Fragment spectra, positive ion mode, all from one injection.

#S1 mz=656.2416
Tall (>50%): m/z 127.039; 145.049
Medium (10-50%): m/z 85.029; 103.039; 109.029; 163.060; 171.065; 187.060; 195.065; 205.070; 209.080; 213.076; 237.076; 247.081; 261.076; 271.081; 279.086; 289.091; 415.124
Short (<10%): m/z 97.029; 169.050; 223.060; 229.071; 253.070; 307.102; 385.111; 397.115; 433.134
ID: C26H42NO18+; most likely C26H38O18 as [M+NH4]+. No structure assigned. It comes off at 117 s.
Annotated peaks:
85.029: C4H5O2+
97.029: C5H5O2+
103.039: C4H7O3+
109.029: C6H5O2+
145.049: C6H9O4+
163.060: C6H11O5+
169.050: C8H9O4+
171.065: C8H11O4+
187.060: C8H11O5+
195.065: C10H11O4+
205.070: C8H13O6+
209.080: C11H13O4+
213.076: C10H13O5+
223.060: C11H11O5+
229.071: C10H13O6+
237.076: C12H13O5+
247.081: C10H15O7+
253.070: C12H13O6+
261.076: C14H13O5+
271.081: C12H15O7+
279.086: C14H15O6+
289.091: C12H17O8+
307.102: C12H19O9+
415.124: C18H23O11+
433.134: C18H25O12+

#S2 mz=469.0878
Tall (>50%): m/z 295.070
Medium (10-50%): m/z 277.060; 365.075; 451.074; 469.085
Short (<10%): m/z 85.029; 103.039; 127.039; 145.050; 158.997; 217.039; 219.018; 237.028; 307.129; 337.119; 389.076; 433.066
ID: Unknown. It comes off at 137 s.

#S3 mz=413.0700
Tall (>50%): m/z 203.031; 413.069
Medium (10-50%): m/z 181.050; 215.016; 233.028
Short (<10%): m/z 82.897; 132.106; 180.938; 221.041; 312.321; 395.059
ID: C15H18NaO12+; most likely C15H18O12 as [M+Na]+. No structure assigned. Likely class: Organooxygen compounds. It comes off at 157 s.
Chance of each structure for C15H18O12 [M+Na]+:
COc1cc(C(=O)OC(C(=O)O)C(O)C(O)C(O)C(=O)O)cc(OC)c1O (in silico): 18%
something else: 82%
Annotated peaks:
181.050: C9H9O4+
203.031: C9H8NaO4+
215.016: C6H8NaO7+
221.041: C9H10NaO5+
395.059: C15H16NaO11+ loss of H2O
413.069: C15H18NaO12+ (precursor)

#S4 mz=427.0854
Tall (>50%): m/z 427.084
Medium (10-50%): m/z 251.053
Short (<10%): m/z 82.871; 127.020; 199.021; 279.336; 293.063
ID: Ion formula C16H20NaO12+; adduct and structure open. It comes off at 186 s.
Annotated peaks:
199.021: C6H8NaO6+
251.053: C10H12NaO6+
293.063: C12H14NaO7+
427.084: C16H20NaO12+ (precursor)

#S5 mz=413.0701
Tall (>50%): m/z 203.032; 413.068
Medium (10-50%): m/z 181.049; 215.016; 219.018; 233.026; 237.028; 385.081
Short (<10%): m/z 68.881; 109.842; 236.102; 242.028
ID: C15H18NaO12+; most likely C15H18O12 as [M+Na]+. No structure assigned. Likely class: Organooxygen compounds. It comes off at 190 s.
Chance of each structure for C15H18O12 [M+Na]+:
COc1cc(C(=O)OC(C(=O)O)C(O)C(O)C(O)C(=O)O)cc(OC)c1O (in silico): 18%
something else: 82%
Annotated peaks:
181.049: C9H9O4+
203.032: C9H8NaO4+
215.016: C6H8NaO7+
233.026: C6H10NaO8+
413.068: C15H18NaO12+ (precursor)

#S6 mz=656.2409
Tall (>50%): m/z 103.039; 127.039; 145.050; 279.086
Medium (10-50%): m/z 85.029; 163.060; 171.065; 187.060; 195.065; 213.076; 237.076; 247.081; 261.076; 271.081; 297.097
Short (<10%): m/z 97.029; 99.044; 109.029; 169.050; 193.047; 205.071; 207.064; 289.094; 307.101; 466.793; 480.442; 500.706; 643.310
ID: Ion formula C26H42NO18+; adduct and structure open. It comes off at 191 s.
Annotated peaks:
85.029: C4H5O2+
97.029: C5H5O2+
99.044: C5H7O2+
103.039: C4H7O3+
109.029: C6H5O2+
145.050: C6H9O4+
163.060: C6H11O5+
169.050: C8H9O4+
171.065: C8H11O4+
187.060: C8H11O5+
195.065: C10H11O4+
205.071: C8H13O6+
213.076: C10H13O5+
237.076: C12H13O5+
247.081: C10H15O7+
261.076: C14H13O5+
271.081: C12H15O7+
279.086: C14H15O6+
297.097: C14H17O7+

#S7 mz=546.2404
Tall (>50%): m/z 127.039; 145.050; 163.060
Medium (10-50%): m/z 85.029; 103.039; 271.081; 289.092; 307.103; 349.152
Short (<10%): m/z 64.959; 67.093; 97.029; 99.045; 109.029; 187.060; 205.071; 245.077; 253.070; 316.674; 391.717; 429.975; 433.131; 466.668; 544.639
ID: C21H40NO15+; most likely C21H36O15 as [M+NH4]+. No structure assigned. Likely class: Saccharolipids. It comes off at 195 s.
Annotated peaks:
85.029: C4H5O2+
97.029: C5H5O2+
103.039: C4H7O3+
109.029: C6H5O2+
145.050: C6H9O4+
163.060: C6H11O5+
187.060: C8H11O5+
205.071: C8H13O6+
253.070: C12H13O6+
271.081: C12H15O7+
289.092: C12H17O8+
307.103: C12H19O9+
349.152: C18H23NO6+•

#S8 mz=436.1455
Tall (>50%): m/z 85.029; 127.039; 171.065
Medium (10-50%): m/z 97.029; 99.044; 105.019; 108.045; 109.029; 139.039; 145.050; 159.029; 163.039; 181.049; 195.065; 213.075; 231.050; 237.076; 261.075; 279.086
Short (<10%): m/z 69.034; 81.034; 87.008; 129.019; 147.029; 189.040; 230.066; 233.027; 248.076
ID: Ion formula C17H26NO12+; adduct and structure open. Likely class: Organooxygen compounds. It comes off at 202 s.
Annotated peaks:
69.034: C4H5O+
81.034: C5H5O+
85.029: C4H5O2+
87.008: C3H3O3+
97.029: C5H5O2+
99.044: C5H7O2+
105.019: C3H5O4+
109.029: C6H5O2+
129.019: C5H5O4+
139.039: C7H7O3+
145.050: C6H9O4+
147.029: C5H7O5+
159.029: C6H7O5+
163.039: C9H7O3+
171.065: C8H11O4+
181.049: C9H9O4+
189.040: C7H9O6+
195.065: C10H11O4+
213.075: C10H13O5+
230.066: C9H12NO6+
231.050: C9H11O7+
237.076: C12H13O5+
261.075: C14H13O5+
279.086: C14H15O6+

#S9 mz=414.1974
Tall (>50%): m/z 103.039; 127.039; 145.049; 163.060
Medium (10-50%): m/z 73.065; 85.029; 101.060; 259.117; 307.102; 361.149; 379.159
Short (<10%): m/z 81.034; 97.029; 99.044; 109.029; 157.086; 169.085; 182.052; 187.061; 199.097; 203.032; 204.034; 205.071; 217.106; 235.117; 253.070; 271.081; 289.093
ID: C16H32NO11+; most likely C16H28O11 as [M+NH4]+. No structure assigned. It comes off at 206 s.
Annotated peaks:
73.065: C4H9O+
81.034: C5H5O+
85.029: C4H5O2+
97.029: C5H5O2+
99.044: C5H7O2+
101.060: C5H9O2+
103.039: C4H7O3+
109.029: C6H5O2+
145.049: C6H9O4+
157.086: C8H13O3+
163.060: C6H11O5+
187.061: C8H11O5+
199.097: C10H15O4+
204.034: C3H10NO9+
205.071: C8H13O6+
217.106: C10H17O5+
235.117: C10H19O6+
361.149: C16H25O9+ loss of 2 H2O + NH3
379.159: C16H27O10+ loss of H2O + NH3

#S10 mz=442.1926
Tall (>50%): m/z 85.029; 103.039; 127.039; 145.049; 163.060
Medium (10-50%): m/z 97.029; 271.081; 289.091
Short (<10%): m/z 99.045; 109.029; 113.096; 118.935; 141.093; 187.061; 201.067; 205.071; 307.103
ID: C17H32NO12+; most likely C17H28O12 as [M+NH4]+. No structure assigned. It comes off at 207 s.
Annotated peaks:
85.029: C4H5O2+
97.029: C5H5O2+
99.045: C5H7O2+
103.039: C4H7O3+
109.029: C6H5O2+
113.096: C7H13O+
145.049: C6H9O4+
163.060: C6H11O5+
187.061: C8H11O5+
307.103: C12H19O9+

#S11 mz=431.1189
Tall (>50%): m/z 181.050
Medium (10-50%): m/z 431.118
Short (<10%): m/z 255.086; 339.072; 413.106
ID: Ion formula probably C18H23O12+. It comes off at 208 s.
Annotated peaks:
181.050: C9H9O4+
255.086: C12H15O6+
431.118: C18H23O12+ (precursor)

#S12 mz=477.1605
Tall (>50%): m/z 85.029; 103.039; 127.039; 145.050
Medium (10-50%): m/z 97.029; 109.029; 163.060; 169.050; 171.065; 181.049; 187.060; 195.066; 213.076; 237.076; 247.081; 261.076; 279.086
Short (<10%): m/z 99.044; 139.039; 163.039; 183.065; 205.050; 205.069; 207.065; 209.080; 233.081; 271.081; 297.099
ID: C20H29O13+; most likely C20H28O13 as [M+H]+. No structure assigned. Likely class: Saccharolipids. It comes off at 210 s.
Annotated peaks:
85.029: C4H5O2+
97.029: C5H5O2+
99.044: C5H7O2+
103.039: C4H7O3+
109.029: C6H5O2+
139.039: C7H7O3+
145.050: C6H9O4+
163.039: C9H7O3+
163.060: C6H11O5+
169.050: C8H9O4+
171.065: C8H11O4+
181.049: C9H9O4+
183.065: C9H11O4+
187.060: C8H11O5+
195.066: C10H11O4+
205.050: C11H9O4+
207.065: C11H11O4+
209.080: C11H13O4+
213.076: C10H13O5+
233.081: C13H13O4+
237.076: C12H13O5+
247.081: C10H15O7+
261.076: C14H13O5+
271.081: C12H15O7+
279.086: C14H15O6+

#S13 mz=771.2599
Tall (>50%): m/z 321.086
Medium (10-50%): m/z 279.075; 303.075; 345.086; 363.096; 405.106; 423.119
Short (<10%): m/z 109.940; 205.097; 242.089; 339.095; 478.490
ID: No confident match or formula. It comes off at 215 s.

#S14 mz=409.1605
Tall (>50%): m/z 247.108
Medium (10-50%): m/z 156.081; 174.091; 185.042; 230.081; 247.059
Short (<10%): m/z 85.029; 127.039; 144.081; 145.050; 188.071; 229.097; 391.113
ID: C19H25N2O8+; most likely C19H24N2O8 as [M+H]+. No structure assigned. It comes off at 216 s.
Annotated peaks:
85.029: C4H5O2+
156.081: C11H10N+
174.091: C11H12NO+
229.097: C13H13N2O2+
230.081: C13H12NO3+
247.108: C13H15N2O3+

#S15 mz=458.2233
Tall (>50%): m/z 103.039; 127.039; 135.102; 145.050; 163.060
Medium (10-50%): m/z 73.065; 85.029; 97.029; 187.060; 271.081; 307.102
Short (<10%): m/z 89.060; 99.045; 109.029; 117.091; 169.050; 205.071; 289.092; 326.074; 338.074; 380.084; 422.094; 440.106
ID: C18H36NO12+; most likely C18H32O12 as [M+NH4]+. No structure assigned. It comes off at 229 s.
Annotated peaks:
73.065: C4H9O+
85.029: C4H5O2+
89.060: C4H9O2+
97.029: C5H5O2+
99.045: C5H7O2+
103.039: C4H7O3+
109.029: C6H5O2+
135.102: C6H15O3+
145.050: C6H9O4+
163.060: C6H11O5+
187.060: C8H11O5+
205.071: C8H13O6+

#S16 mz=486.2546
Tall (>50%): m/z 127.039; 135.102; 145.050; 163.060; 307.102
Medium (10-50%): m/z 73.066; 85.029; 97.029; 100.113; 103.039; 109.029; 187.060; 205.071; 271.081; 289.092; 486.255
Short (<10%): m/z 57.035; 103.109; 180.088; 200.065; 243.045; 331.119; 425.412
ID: C20H40NO12+; most likely C20H36O12 as [M+NH4]+. No structure assigned. It comes off at 230 s.
Annotated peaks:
73.066: C4H9O+
85.029: C4H5O2+
97.029: C5H5O2+
103.039: C4H7O3+
109.029: C6H5O2+
135.102: C6H15O3+
145.050: C6H9O4+
163.060: C6H11O5+
187.060: C8H11O5+
205.071: C8H13O6+
486.255: C20H40NO12+ (precursor)

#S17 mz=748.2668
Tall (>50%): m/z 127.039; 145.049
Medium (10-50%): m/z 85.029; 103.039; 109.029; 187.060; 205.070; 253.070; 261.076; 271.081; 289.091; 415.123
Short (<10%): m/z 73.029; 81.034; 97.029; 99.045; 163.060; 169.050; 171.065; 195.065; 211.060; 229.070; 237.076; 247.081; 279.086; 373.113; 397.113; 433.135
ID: C32H46NO19+; most likely C32H42O19 as [M+NH4]+. No structure assigned. It comes off at 233 s.
Annotated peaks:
85.029: C4H5O2+
97.029: C5H5O2+
99.045: C5H7O2+
103.039: C4H7O3+
109.029: C6H5O2+
145.049: C6H9O4+
163.060: C6H11O5+
169.050: C8H9O4+
171.065: C8H11O4+
187.060: C8H11O5+
205.070: C8H13O6+
211.060: C10H11O5+
229.070: C10H13O6+
237.076: C12H13O5+
253.070: C12H13O6+
261.076: C14H13O5+
271.081: C12H15O7+
279.086: C14H15O6+
289.091: C12H17O8+
373.113: C16H21O10+
397.113: C18H21O10+
415.123: C18H23O11+
433.135: C18H25O12+

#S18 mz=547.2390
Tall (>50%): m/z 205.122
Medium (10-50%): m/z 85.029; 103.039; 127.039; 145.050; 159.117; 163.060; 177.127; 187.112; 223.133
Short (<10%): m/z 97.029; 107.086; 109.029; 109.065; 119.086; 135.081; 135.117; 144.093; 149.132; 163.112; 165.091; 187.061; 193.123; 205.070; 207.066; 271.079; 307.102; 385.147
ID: Ion formula C25H39O13+; adduct and structure open. It comes off at 236 s.
Annotated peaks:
85.029: C4H5O2+
103.039: C4H7O3+
107.086: C8H11+
119.086: C9H11+
145.050: C6H9O4+
159.117: C12H15+
163.060: C6H11O5+
163.112: C11H15O+
177.127: C12H17O+
187.112: C13H15O+
205.122: C13H17O2+
223.133: C13H19O3+

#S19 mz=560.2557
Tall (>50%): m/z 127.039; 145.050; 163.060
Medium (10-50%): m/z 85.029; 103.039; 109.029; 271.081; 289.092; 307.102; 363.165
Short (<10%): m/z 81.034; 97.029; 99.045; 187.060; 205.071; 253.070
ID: C22H42NO15+; most likely C22H38O15 as [M+NH4]+. No structure assigned. It comes off at 238 s.
Annotated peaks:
85.029: C4H5O2+
97.029: C5H5O2+
103.039: C4H7O3+
109.029: C6H5O2+
145.050: C6H9O4+
163.060: C6H11O5+
187.060: C8H11O5+
205.071: C8H13O6+
253.070: C12H13O6+
271.081: C12H15O7+
289.092: C12H17O8+
307.102: C12H19O9+
363.165: C16H27O9+

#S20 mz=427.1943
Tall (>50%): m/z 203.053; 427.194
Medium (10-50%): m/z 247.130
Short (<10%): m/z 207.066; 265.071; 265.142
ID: Ion formula C19H32NaO9+; adduct and structure open. It comes off at 249 s.
Annotated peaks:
203.053: C6H12NaO6+
247.130: C13H20NaO3+
265.142: C13H22NaO4+
427.194: C19H32NaO9+ (precursor)

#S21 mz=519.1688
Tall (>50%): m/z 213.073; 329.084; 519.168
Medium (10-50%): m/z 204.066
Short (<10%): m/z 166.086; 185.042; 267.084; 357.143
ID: C20H32NaO14+; most likely C20H32O14 as [M+Na]+. No structure assigned. Likely class: Saccharolipids. It comes off at 250 s.
Annotated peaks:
185.042: C6H10NaO5+
213.073: C8H14NaO5+
329.084: C12H18NaO9+
519.168: C20H32NaO14+ (precursor)

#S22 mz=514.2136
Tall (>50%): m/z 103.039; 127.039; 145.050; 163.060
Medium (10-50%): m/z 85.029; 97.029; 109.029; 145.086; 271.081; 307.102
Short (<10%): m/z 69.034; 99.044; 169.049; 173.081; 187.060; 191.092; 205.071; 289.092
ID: C20H36NO14+; most likely C20H32O14 as [M+NH4]+. No structure assigned. Likely class: Saccharolipids. It comes off at 251 s.
Annotated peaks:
85.029: C4H5O2+
97.029: C5H5O2+
99.044: C5H7O2+
103.039: C4H7O3+
109.029: C6H5O2+
145.050: C6H9O4+
145.086: C7H13O3+
163.060: C6H11O5+
187.060: C8H11O5+
205.071: C8H13O6+
271.081: C12H15O7+
289.092: C12H17O8+
307.102: C12H19O9+

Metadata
Organism: Clusia rosea
Instrument: Orbitrap Fusion
Setting: botanical garden, adult live plants
Material: leaf
Study: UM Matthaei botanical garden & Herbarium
